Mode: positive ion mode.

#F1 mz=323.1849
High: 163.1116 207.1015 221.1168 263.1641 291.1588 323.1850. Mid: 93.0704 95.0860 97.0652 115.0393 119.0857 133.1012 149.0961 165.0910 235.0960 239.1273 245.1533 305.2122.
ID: Composition C18H27O5+; not identified further. Confidence 0.99. RT 558 s.
Peaks: 93.0704 = C7H9+; 95.0860 = C7H11+; 97.0652 = C6H9O+; 115.0393 = C5H7O3+; 119.0857 = C9H11+; 149.0961 = C10H13O+; 163.1116 = C11H15O+; 165.0910 = C10H13O2+; 207.1015 = C12H15O3+; 221.1168 = C13H17O3+; 235.0960 = C13H15O4+ loss of C5H12O; 239.1273 = C13H19O4+ loss of C5H8O; 245.1533 = C16H21O2+ loss of C2H6O3; 263.1641 = C16H23O3+ loss of C2H4O2; 291.1588 = C17H23O4+ loss of CH4O; 323.1850 = C18H27O5+ (precursor)

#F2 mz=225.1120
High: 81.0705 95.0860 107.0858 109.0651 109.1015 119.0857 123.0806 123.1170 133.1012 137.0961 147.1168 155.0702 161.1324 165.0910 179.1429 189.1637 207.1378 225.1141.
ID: Composition C12H17O4+; not identified further. Confidence 0.99. RT 558 s.
Peaks: 81.0705 = C6H9+; 95.0860 = C7H11+; 107.0858 = C8H11+; 109.0651 = C7H9O+; 109.1015 = C8H13+; 119.0857 = C9H11+; 123.0806 = C8H11O+; 123.1170 = C9H15+; 137.0961 = C9H13O+ loss of C3H4O3; 147.1168 = C11H15+ loss of CH2O4; 155.0702 = C8H11O3+ loss of C4H6O; 165.0910 = C10H13O2+ loss of C2H4O2; 225.1141 = C12H17O4+ (precursor)

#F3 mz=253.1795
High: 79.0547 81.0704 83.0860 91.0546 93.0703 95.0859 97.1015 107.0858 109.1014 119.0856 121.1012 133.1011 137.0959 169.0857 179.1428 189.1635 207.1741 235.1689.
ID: Composition C15H25O3+; not identified further. Confidence 1.00. RT 558 s.
Peaks: 79.0547 = C6H7+; 81.0704 = C6H9+; 83.0860 = C6H11+; 91.0546 = C7H7+; 93.0703 = C7H9+; 95.0859 = C7H11+; 97.1015 = C7H13+; 107.0858 = C8H11+; 109.1014 = C8H13+; 119.0856 = C9H11+; 137.0959 = C9H13O+; 169.0857 = C9H13O3+ loss of C6H12; 179.1428 = C12H19O+ loss of C3H6O2; 189.1635 = C14H21+ loss of CH2O2 + H2O; 207.1741 = C14H23O+ loss of CH2O2; 235.1689 = C15H23O2+ loss of H2O

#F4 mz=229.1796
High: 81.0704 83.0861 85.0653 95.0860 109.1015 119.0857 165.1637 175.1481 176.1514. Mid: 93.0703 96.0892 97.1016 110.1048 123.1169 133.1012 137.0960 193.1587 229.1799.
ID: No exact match. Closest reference: Brassylic acid, O=C(O)CCCCCCCCCCCC(=O)O ([M+H-H2O]+ 227.1642), shifted by +2.0157 (+H2). That gives C13H25O3+. Treat the relationship as a lead only. RT 560 s.
Peaks: 81.0704 = C6H9+; 83.0861 = C6H11+; 85.0653 = C5H9O+; 93.0703 = C7H9+; 95.0860 = C7H11+; 97.1016 = C7H13+; 109.1015 = C8H13+; 119.0857 = C9H11+; 123.1169 = C9H15+; 165.1637 = C12H21+ loss of CH2O2 + H2O; 175.1481 = C13H19+ loss of 3 H2O; 193.1587 = C13H21O+ loss of 2 H2O; 229.1799 = C13H25O3+ (precursor)

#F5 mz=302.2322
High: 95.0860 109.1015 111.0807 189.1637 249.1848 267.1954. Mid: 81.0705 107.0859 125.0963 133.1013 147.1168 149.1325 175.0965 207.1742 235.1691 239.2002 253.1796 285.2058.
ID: Composition C16H32NO4+; not identified further. Confidence 1.00. RT 560 s.
Peaks: 81.0705 = C6H9+; 95.0860 = C7H11+; 107.0859 = C8H11+; 109.1015 = C8H13+; 111.0807 = C7H11O+; 125.0963 = C8H13O+; 147.1168 = C11H15+; 149.1325 = C11H17+; 175.0965 = C8H15O4+; 189.1637 = C14H21+; 207.1742 = C14H23O+ loss of C2H9NO3; 235.1691 = C15H23O2+ loss of CH9NO2; 239.2002 = C15H27O2+ loss of CH5NO2; 249.1848 = C16H25O2+ loss of 2 H2O + NH3; 253.1796 = C15H25O3+ loss of CH7NO; 267.1954 = C16H27O3+ loss of H2O + NH3; 285.2058 = C16H29O4+ loss of NH3

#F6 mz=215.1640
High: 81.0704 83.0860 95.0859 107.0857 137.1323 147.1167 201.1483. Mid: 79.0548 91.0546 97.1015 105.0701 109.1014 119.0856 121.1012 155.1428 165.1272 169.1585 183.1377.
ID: Ion C12H23O3+, likely [M+H]+ of C12H22O3; structure open. Confidence 1.00. RT 562 s.
Peaks: 79.0548 = C6H7+; 81.0704 = C6H9+; 83.0860 = C6H11+; 91.0546 = C7H7+; 95.0859 = C7H11+; 97.1015 = C7H13+; 105.0701 = C8H9+; 107.0857 = C8H11+; 109.1014 = C8H13+; 119.0856 = C9H11+ loss of C3H12O3; 137.1323 = C10H17+ loss of C2H6O3; 147.1167 = C11H15+ loss of CH8O3; 155.1428 = C10H19O+ loss of C2H4O2; 165.1272 = C11H17O+ loss of CH6O2; 169.1585 = C11H21O+ loss of CH2O2; 183.1377 = C11H19O2+ loss of CH4O; 201.1483 = C11H21O3+ loss of CH2

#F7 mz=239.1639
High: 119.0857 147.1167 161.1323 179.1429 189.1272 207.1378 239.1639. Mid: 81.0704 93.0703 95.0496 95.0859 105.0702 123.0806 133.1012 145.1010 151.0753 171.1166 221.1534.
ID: Composition C14H23O3+; not identified further. Confidence 1.00. RT 562 s.
Peaks: 81.0704 = C6H9+; 93.0703 = C7H9+; 95.0496 = C6H7O+; 95.0859 = C7H11+; 105.0702 = C8H9+; 119.0857 = C9H11+; 123.0806 = C8H11O+; 145.1010 = C11H13+ loss of C3H10O3; 147.1167 = C11H15+ loss of C3H8O3; 151.0753 = C9H11O2+ loss of C5H12O; 161.1323 = C12H17+ loss of C2H6O3; 171.1166 = C13H15+ loss of CH8O3; 179.1429 = C12H19O+ loss of C2H4O2; 189.1272 = C13H17O+ loss of CH6O2; 207.1378 = C13H19O2+ loss of CH4O; 221.1534 = C14H21O2+ loss of H2O; 239.1639 = C14H23O3+ (precursor)

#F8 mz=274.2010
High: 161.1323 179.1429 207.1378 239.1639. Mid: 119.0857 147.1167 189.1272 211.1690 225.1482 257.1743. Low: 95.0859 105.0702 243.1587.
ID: Ion C14H28NO4+, likely [M+NH4]+ of C14H24O4; structure open. Confidence 0.98. RT 563 s.
Peaks: 95.0859 = C7H11+; 105.0702 = C8H9+; 119.0857 = C9H11+; 147.1167 = C11H15+; 161.1323 = C12H17+; 179.1429 = C12H19O+ loss of C2H9NO3; 189.1272 = C13H17O+ loss of CH11NO3; 207.1378 = C13H19O2+ loss of CH9NO2; 211.1690 = C13H23O2+ loss of CH5NO2; 225.1482 = C13H21O3+ loss of CH7NO; 239.1639 = C14H23O3+ loss of H2O + NH3; 243.1587 = C13H23O4+ loss of CH5N; 257.1743 = C14H25O4+ loss of NH3

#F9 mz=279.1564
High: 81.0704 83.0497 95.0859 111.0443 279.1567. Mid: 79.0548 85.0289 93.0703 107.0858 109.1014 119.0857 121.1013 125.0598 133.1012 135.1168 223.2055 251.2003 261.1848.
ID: Composition C14H24NaO4+; not identified further. Another ion of the same compound would help confirm this. Confidence 0.98. RT 563 s.
Peaks: 79.0548 = C6H7+; 81.0704 = C6H9+; 83.0497 = C5H7O+; 85.0289 = C4H5O2+; 93.0703 = C7H9+; 95.0859 = C7H11+; 107.0858 = C8H11+; 109.1014 = C8H13+; 111.0443 = C6H7O2+; 119.0857 = C9H11+; 125.0598 = C7H9O2+; 135.1168 = C10H15+; 279.1567 = C14H24NaO4+ (precursor)

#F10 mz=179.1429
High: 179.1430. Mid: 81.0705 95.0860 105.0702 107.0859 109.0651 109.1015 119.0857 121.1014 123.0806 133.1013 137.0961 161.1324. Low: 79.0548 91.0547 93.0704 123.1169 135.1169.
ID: Composition C12H19O+; not identified further. Confidence 1.00. RT 564 s.
Peaks: 79.0548 = C6H7+; 81.0705 = C6H9+ loss of C6H10O; 91.0547 = C7H7+ loss of C5H12O; 93.0704 = C7H9+ loss of C5H10O; 95.0860 = C7H11+ loss of C5H8O; 105.0702 = C8H9+ loss of C4H10O; 107.0859 = C8H11+ loss of C4H8O; 109.0651 = C7H9O+ loss of C5H10; 109.1015 = C8H13+ loss of C4H6O; 119.0857 = C9H11+ loss of C3H8O; 123.0806 = C8H11O+ loss of C4H8; 123.1169 = C9H15+ loss of C3H4O; 135.1169 = C10H15+ loss of C2H4O; 137.0961 = C9H13O+ loss of C3H6; 161.1324 = C12H17+ loss of H2O; 179.1430 = C12H19O+ (precursor)

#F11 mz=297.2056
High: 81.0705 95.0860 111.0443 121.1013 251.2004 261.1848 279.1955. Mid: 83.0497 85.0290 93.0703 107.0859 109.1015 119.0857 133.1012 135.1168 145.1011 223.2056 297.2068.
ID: Composition C17H29O4+; not identified further. Confidence 0.94. RT 564 s.
Peaks: 81.0705 = C6H9+; 83.0497 = C5H7O+; 85.0290 = C4H5O2+; 93.0703 = C7H9+; 95.0860 = C7H11+; 107.0859 = C8H11+; 109.1015 = C8H13+; 111.0443 = C6H7O2+; 119.0857 = C9H11+; 135.1168 = C10H15+; 145.1011 = C11H13+; 223.2056 = C15H27O+ loss of C2H2O3; 251.2004 = C16H27O2+ loss of CH2O2; 261.1848 = C17H25O2+ loss of 2 H2O; 279.1955 = C17H27O3+ loss of H2O; 297.2068 = C17H29O4+ (precursor)

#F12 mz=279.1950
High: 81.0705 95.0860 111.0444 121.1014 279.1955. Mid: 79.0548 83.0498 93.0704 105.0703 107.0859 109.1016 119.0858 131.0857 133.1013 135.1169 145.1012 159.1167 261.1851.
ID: Composition C17H27O3+; not identified further. Confidence 0.99. RT 564 s.
Peaks: 79.0548 = C6H7+; 81.0705 = C6H9+; 83.0498 = C5H7O+; 93.0704 = C7H9+; 95.0860 = C7H11+; 105.0703 = C8H9+; 107.0859 = C8H11+; 109.1016 = C8H13+; 111.0444 = C6H7O2+; 119.0858 = C9H11+; 131.0857 = C10H11+; 135.1169 = C10H15+; 145.1012 = C11H13+; 159.1167 = C12H15+; 261.1851 = C17H25O2+ loss of H2O; 279.1955 = C17H27O3+ (precursor)

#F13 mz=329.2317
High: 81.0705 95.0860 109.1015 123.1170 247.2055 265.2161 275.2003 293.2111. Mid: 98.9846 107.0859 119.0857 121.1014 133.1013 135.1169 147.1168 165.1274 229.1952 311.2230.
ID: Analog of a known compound (O=C(O)CCCCCCCCCCC(=O)CCCCC(=O)O); mass difference +14.0157, +CH2. Ion C18H33O5+, neutral C18H32O5. Most simply one more CH2 (methylated form or homolog), position undetermined. The scaffold is a hypothesis. RT 564 s.
Peaks: 81.0705 = C6H9+; 95.0860 = C7H11+; 107.0859 = C8H11+; 109.1015 = C8H13+; 119.0857 = C9H11+; 123.1170 = C9H15+; 135.1169 = C10H15+; 147.1168 = C11H15+; 165.1274 = C11H17O+; 229.1952 = C17H25+; 247.2055 = C17H27O+ loss of CH6O4; 265.2161 = C17H29O2+ loss of CH2O2 + H2O; 275.2003 = C18H27O2+ loss of 3 H2O; 293.2111 = C18H29O3+ loss of 2 H2O; 311.2230 = C18H31O4+ loss of H2O

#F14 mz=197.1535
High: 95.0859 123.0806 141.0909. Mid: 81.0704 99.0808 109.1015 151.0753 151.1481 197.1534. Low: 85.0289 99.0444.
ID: Composition C12H21O2+; not identified further. Confidence 1.00. RT 566 s.
Peaks: 81.0704 = C6H9+; 85.0289 = C4H5O2+; 95.0859 = C7H11+; 99.0444 = C5H7O2+ loss of C7H14; 99.0808 = C6H11O+ loss of C6H10O; 109.1015 = C8H13+ loss of C4H8O2; 123.0806 = C8H11O+ loss of C4H10O; 141.0909 = C8H13O2+ loss of C4H8; 151.1481 = C11H19+ loss of CH2O2; 197.1534 = C12H21O2+ (precursor)

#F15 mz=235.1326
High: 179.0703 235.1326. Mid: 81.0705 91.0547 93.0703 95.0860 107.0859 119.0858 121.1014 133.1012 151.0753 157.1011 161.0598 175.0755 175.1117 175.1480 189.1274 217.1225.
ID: Composition C14H19O3+; not identified further. Confidence 1.00. RT 567 s.
Peaks: 81.0705 = C6H9+; 91.0547 = C7H7+; 93.0703 = C7H9+; 95.0860 = C7H11+; 107.0859 = C8H11+; 119.0858 = C9H11+; 151.0753 = C9H11O2+ loss of C5H8O; 157.1011 = C12H13+ loss of C2H6O3; 161.0598 = C10H9O2+ loss of C4H10O; 175.0755 = C11H11O2+ loss of C3H8O; 175.1117 = C12H15O+ loss of C2H4O2; 179.0703 = C10H11O3+ loss of C4H8; 189.1274 = C13H17O+ loss of CH2O2; 217.1225 = C14H17O2+ loss of H2O; 235.1326 = C14H19O3+ (precursor)

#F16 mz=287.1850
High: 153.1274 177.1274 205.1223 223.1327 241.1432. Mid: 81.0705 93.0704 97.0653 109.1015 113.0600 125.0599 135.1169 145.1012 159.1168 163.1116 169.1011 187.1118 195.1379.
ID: Ion C15H27O5+, likely [M+H]+ of C15H26O5; structure open. Confidence 0.99. RT 568 s.
Peaks: 81.0705 = C6H9+; 93.0704 = C7H9+; 97.0653 = C6H9O+; 109.1015 = C8H13+; 113.0600 = C6H9O2+; 125.0599 = C7H9O2+; 135.1169 = C10H15+; 145.1012 = C11H13+; 153.1274 = C10H17O+; 159.1168 = C12H15+; 169.1011 = C13H13+; 177.1274 = C12H17O+; 187.1118 = C13H15O+; 195.1379 = C12H19O2+ loss of C3H8O3; 205.1223 = C13H17O2+ loss of C2H10O3; 223.1327 = C13H19O3+ loss of C2H8O2; 241.1432 = C13H21O4+ loss of C2H6O

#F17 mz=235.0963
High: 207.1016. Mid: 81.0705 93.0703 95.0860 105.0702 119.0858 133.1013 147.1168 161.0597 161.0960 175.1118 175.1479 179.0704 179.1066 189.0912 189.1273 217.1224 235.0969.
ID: Composition C13H15O4+; not identified further. Confidence 1.00. RT 571 s.
Peaks: 81.0705 = C6H9+; 93.0703 = C7H9+; 95.0860 = C7H11+; 105.0702 = C8H9+; 119.0858 = C9H11+; 147.1168 = C11H15+ loss of C2O4; 161.0597 = C10H9O2+ loss of C3H6O2; 161.0960 = C11H13O+ loss of C2H2O3; 179.0704 = C10H11O3+ loss of C3H4O; 179.1066 = C11H15O2+ loss of C2O2; 189.0912 = C12H13O2+ loss of CH2O2; 207.1016 = C12H15O3+ loss of CO; 235.0969 = C13H15O4+ (precursor)

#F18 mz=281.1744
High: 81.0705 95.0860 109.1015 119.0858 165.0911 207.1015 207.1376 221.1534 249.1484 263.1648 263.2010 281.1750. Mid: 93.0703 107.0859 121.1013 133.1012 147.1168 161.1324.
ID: Composition C16H25O4+; not identified further. Confidence 1.00. RT 572 s.
Peaks: 81.0705 = C6H9+; 93.0703 = C7H9+; 95.0860 = C7H11+; 107.0859 = C8H11+; 109.1015 = C8H13+; 119.0858 = C9H11+; 147.1168 = C11H15+; 161.1324 = C12H17+; 165.0911 = C10H13O2+; 207.1015 = C12H15O3+ loss of C4H10O; 207.1376 = C13H19O2+ loss of C3H6O2; 221.1534 = C14H21O2+ loss of C2H4O2; 249.1484 = C15H21O3+ loss of CH4O; 263.1648 = C16H23O3+ loss of H2O; 281.1750 = C16H25O4+ (precursor)

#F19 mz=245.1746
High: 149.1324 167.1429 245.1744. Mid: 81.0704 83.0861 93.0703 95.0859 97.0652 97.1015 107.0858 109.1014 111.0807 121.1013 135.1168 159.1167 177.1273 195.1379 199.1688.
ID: Ion C13H25O4+, likely [M+H]+ of C13H24O4; structure open. Confidence 0.98. RT 573 s.
Ranked candidates for C13H24O4 [M+H]+: 12-methoxy-12-oxododecanoic acid, COC(=O)CCCCCCCCCCC(=O)O, p=8%; Brassylic acid, O=C(O)CCCCCCCCCCCC(=O)O, p=3%; other, p=89%
Peaks: 81.0704 = C6H9+; 83.0861 = C6H11+; 93.0703 = C7H9+; 95.0859 = C7H11+; 97.0652 = C6H9O+; 97.1015 = C7H13+; 107.0858 = C8H11+; 109.1014 = C8H13+; 111.0807 = C7H11O+; 135.1168 = C10H15+; 149.1324 = C11H17+ loss of C2H8O4; 159.1167 = C12H15+ loss of CH10O4; 167.1429 = C11H19O+ loss of C2H6O3; 177.1273 = C12H17O+ loss of CH8O3; 195.1379 = C12H19O2+ loss of CH6O2; 199.1688 = C12H23O2+ loss of CH2O2; 245.1744 = C13H25O4+ (precursor)

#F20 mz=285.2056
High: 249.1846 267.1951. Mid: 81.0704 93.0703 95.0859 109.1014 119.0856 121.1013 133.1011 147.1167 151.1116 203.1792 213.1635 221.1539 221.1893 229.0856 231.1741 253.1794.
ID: Composition C16H29O4+; not identified further. Confidence 1.00. RT 573 s.
Peaks: 81.0704 = C6H9+; 93.0703 = C7H9+; 95.0859 = C7H11+; 109.1014 = C8H13+; 119.0856 = C9H11+; 147.1167 = C11H15+; 151.1116 = C10H15O+; 203.1792 = C15H23+ loss of CH6O4; 213.1635 = C16H21+ loss of H8O4; 221.1539 = C14H21O2+ loss of C2H8O2; 231.1741 = C16H23O+ loss of 3 H2O; 249.1846 = C16H25O2+ loss of 2 H2O; 267.1951 = C16H27O3+ loss of H2O

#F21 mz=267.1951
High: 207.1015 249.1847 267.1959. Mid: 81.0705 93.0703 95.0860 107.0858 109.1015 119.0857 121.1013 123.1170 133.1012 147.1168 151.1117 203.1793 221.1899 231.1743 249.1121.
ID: Composition C16H27O3+; not identified further. Confidence 1.00. RT 574 s.
Peaks: 81.0705 = C6H9+; 93.0703 = C7H9+; 95.0860 = C7H11+; 107.0858 = C8H11+; 109.1015 = C8H13+; 119.0857 = C9H11+; 123.1170 = C9H15+; 147.1168 = C11H15+; 151.1117 = C10H15O+; 203.1793 = C15H23+ loss of CH2O2 + H2O; 221.1899 = C15H25O+ loss of CH2O2; 231.1743 = C16H23O+ loss of 2 H2O; 249.1847 = C16H25O2+ loss of H2O; 267.1959 = C16H27O3+ (precursor)

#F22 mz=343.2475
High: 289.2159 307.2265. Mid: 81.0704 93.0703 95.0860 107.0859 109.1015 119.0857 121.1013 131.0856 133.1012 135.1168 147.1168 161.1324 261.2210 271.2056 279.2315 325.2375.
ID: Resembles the [M+H]+ spectrum of 8-hydroxy-8-(3-octyloxiran-2-yl)octanoic acid (CCCCCCCCC1OC1C(O)CCCCCCC(=O)O, m/z 315.2530); the precursor differs by +CO. So [M+H]+ of C19H34O5. Treat the relationship as a lead only. RT 574 s.
Peaks: 81.0704 = C6H9+; 93.0703 = C7H9+; 95.0860 = C7H11+; 107.0859 = C8H11+; 109.1015 = C8H13+; 119.0857 = C9H11+; 131.0856 = C10H11+; 135.1168 = C10H15+; 147.1168 = C11H15+; 161.1324 = C12H17+; 261.2210 = C18H29O+ loss of CH6O4; 271.2056 = C19H27O+ loss of H8O4; 279.2315 = C18H31O2+ loss of CH2O2 + H2O; 289.2159 = C19H29O2+ loss of 3 H2O; 307.2265 = C19H31O3+ loss of 2 H2O

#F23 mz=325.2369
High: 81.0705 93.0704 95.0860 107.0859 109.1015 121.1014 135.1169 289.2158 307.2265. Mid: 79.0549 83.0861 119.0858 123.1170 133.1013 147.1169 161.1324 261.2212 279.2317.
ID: Composition C19H33O4+; not identified further. Confidence 1.00. RT 575 s.
Peaks: 79.0549 = C6H7+; 81.0705 = C6H9+; 83.0861 = C6H11+; 93.0704 = C7H9+; 95.0860 = C7H11+; 107.0859 = C8H11+; 109.1015 = C8H13+; 119.0858 = C9H11+; 123.1170 = C9H15+; 135.1169 = C10H15+; 147.1169 = C11H15+; 161.1324 = C12H17+; 261.2212 = C18H29O+ loss of CH2O2 + H2O; 279.2317 = C18H31O2+ loss of CH2O2; 307.2265 = C19H31O3+ loss of H2O

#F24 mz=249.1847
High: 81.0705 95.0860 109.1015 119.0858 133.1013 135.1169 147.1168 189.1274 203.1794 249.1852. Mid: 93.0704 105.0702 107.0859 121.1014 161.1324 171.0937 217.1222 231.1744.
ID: Composition C16H25O2+; not identified further. Confidence 1.00. Co-elutes with F20, which gives this ion as a fragment: possibly formed in the source. RT 576 s.
Peaks: 81.0705 = C6H9+; 93.0704 = C7H9+; 95.0860 = C7H11+; 105.0702 = C8H9+; 107.0859 = C8H11+; 109.1015 = C8H13+; 119.0858 = C9H11+; 135.1169 = C10H15+; 147.1168 = C11H15+; 161.1324 = C12H17+ loss of C4H8O2; 189.1274 = C13H17O+ loss of C3H8O; 203.1794 = C15H23+ loss of CH2O2; 231.1744 = C16H23O+ loss of H2O; 249.1852 = C16H25O2+ (precursor)

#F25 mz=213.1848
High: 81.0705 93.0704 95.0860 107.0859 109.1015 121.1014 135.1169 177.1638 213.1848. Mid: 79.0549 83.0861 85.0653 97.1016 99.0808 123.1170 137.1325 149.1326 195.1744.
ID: Ion C13H25O2+, likely [M+H]+ of C13H24O2; structure open. Confidence 0.91. RT 577 s.
Peaks: 79.0549 = C6H7+; 81.0705 = C6H9+; 83.0861 = C6H11+; 85.0653 = C5H9O+; 93.0704 = C7H9+; 95.0860 = C7H11+; 97.1016 = C7H13+; 99.0808 = C6H11O+; 107.0859 = C8H11+; 109.1015 = C8H13+; 123.1170 = C9H15+ loss of C4H10O2; 135.1169 = C10H15+ loss of C3H10O2; 137.1325 = C10H17+ loss of C3H8O2; 149.1326 = C11H17+ loss of C2H8O2; 177.1638 = C13H21+ loss of 2 H2O; 195.1744 = C13H23O+ loss of H2O; 213.1848 = C13H25O2+ (precursor)

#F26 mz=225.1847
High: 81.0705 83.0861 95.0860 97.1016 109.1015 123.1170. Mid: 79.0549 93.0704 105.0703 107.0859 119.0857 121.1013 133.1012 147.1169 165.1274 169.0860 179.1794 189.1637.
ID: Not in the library, but it fragments like FA 20:2 offset by -84.0939 = -C6H12. That gives C14H24O2 ([M+H]+). Suggests C6H12 fewer (shorter chain). The formula is firmer than the structure. RT 578 s.
Peaks: 79.0549 = C6H7+; 81.0705 = C6H9+; 83.0861 = C6H11+; 93.0704 = C7H9+; 95.0860 = C7H11+; 97.1016 = C7H13+; 105.0703 = C8H9+; 107.0859 = C8H11+; 109.1015 = C8H13+; 119.0857 = C9H11+; 123.1170 = C9H15+; 147.1169 = C11H15+ loss of C3H10O2; 189.1637 = C14H21+ loss of 2 H2O

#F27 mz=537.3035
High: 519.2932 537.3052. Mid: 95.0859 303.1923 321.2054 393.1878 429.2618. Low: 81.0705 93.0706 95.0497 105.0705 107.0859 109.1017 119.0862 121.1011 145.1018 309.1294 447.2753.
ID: Ion C27H46NaO9+, likely [M+Na]+ of C27H46O9; structure open. Confidence 0.98. RT 578 s.
Peaks: 81.0705 = C6H9+; 93.0706 = C7H9+; 95.0497 = C6H7O+; 95.0859 = C7H11+; 105.0705 = C8H9+; 107.0859 = C8H11+; 109.1017 = C8H13+; 119.0862 = C9H11+; 145.1018 = C11H13+; 429.2618 = C24H38NaO5+; 447.2753 = C26H39O6+ loss of CH7NaO3; 519.2932 = C27H44NaO8+ loss of H2O; 537.3052 = C27H46NaO9+ (precursor)

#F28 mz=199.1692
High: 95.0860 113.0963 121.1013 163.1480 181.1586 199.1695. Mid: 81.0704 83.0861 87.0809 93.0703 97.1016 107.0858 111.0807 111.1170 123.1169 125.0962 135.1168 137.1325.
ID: Composition C12H23O2+; not identified further. Confidence 1.00. RT 579 s.
Peaks: 81.0704 = C6H9+; 83.0861 = C6H11+; 87.0809 = C5H11O+; 93.0703 = C7H9+; 95.0860 = C7H11+; 97.1016 = C7H13+; 107.0858 = C8H11+ loss of C4H12O2; 111.0807 = C7H11O+ loss of C5H12O; 111.1170 = C8H15+ loss of C4H8O2; 113.0963 = C7H13O+ loss of C5H10O; 123.1169 = C9H15+ loss of C3H8O2; 125.0962 = C8H13O+ loss of C4H10O; 135.1168 = C10H15+ loss of C2H8O2; 137.1325 = C10H17+ loss of C2H6O2; 163.1480 = C12H19+ loss of 2 H2O; 181.1586 = C12H21O+ loss of H2O; 199.1695 = C12H23O2+ (precursor)

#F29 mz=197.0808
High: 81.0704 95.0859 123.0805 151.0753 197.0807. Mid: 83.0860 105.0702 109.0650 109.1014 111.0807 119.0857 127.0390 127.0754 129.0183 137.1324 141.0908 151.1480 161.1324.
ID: Composition C10H13O4+; not identified further. Confidence 1.00. RT 579 s.
Peaks: 81.0704 = C6H9+; 83.0860 = C6H11+; 95.0859 = C7H11+; 105.0702 = C8H9+ loss of C2H4O4; 109.0650 = C7H9O+ loss of C3H4O3; 109.1014 = C8H13+ loss of C2O4; 111.0807 = C7H11O+ loss of C3H2O3; 119.0857 = C9H11+ loss of CH2O4; 123.0805 = C8H11O+ loss of C2H2O3; 127.0390 = C6H7O3+ loss of C4H6O; 127.0754 = C7H11O2+ loss of C3H2O2; 129.0183 = C5H5O4+ loss of C5H8; 141.0908 = C8H13O2+ loss of C2O2; 151.0753 = C9H11O2+ loss of CH2O2; 197.0807 = C10H13O4+ (precursor)

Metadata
Source given for the study: environmental samples
MS platform: Q Exactive
Material: seawater extracted on PPL resin
Time: 20 h
Treatment: xenobiotic mix spike
Dose: 10 ng
Storage ph: 2
Setting: coastal seawater pier
Study: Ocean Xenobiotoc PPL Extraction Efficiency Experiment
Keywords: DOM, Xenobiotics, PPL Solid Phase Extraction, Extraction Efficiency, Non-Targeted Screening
